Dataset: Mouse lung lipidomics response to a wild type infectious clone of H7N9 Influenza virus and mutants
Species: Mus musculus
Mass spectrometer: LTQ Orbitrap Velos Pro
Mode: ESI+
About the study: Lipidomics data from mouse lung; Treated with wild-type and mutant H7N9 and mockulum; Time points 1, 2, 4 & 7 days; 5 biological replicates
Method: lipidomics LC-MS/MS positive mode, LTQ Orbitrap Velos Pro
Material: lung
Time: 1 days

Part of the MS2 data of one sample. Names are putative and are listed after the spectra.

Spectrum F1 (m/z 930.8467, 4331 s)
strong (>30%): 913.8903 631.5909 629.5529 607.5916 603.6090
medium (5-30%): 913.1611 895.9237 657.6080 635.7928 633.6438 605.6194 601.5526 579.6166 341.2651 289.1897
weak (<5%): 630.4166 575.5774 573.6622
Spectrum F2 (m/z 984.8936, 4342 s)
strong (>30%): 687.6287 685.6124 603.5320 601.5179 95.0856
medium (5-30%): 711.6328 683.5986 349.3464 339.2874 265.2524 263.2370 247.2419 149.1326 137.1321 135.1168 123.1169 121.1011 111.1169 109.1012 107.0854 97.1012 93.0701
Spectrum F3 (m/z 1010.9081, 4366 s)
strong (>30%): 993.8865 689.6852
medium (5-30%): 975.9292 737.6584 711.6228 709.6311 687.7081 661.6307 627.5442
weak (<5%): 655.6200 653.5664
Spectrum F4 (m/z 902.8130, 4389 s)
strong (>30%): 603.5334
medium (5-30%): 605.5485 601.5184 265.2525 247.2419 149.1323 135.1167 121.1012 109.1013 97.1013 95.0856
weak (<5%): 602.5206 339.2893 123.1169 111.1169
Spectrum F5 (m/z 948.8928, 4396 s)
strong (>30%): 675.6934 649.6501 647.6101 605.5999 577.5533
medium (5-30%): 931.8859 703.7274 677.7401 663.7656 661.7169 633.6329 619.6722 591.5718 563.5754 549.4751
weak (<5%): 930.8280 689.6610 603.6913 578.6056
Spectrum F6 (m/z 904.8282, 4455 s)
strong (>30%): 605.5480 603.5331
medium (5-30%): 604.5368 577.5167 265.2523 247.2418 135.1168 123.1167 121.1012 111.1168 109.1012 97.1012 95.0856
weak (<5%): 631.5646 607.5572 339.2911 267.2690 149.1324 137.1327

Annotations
F1 (930.8467): Ion formula C59H112NO6+; adduct and structure open. Likely class: Glycerolipids.
F2 (984.8936): triacylglycerol; TG 60:4; C63H114O6; [M+NH4]+. Only the total of carbons and double bonds is known.
F3 (1010.9081): Ion formula C65H120NO6+; adduct and structure open. Likely class: Glycerolipids.
F4 (902.8130): triacylglycerol; TG 54:3; C57H104O6; [M+NH4]+. Only the total of carbons and double bonds is known.
F5 (948.8928): Ion formula C60H118NO6+; adduct and structure open.
F6 (904.8282): [M+NH4]+ of TG 54:2, C57H106O6 (rule-based lipid annotation).
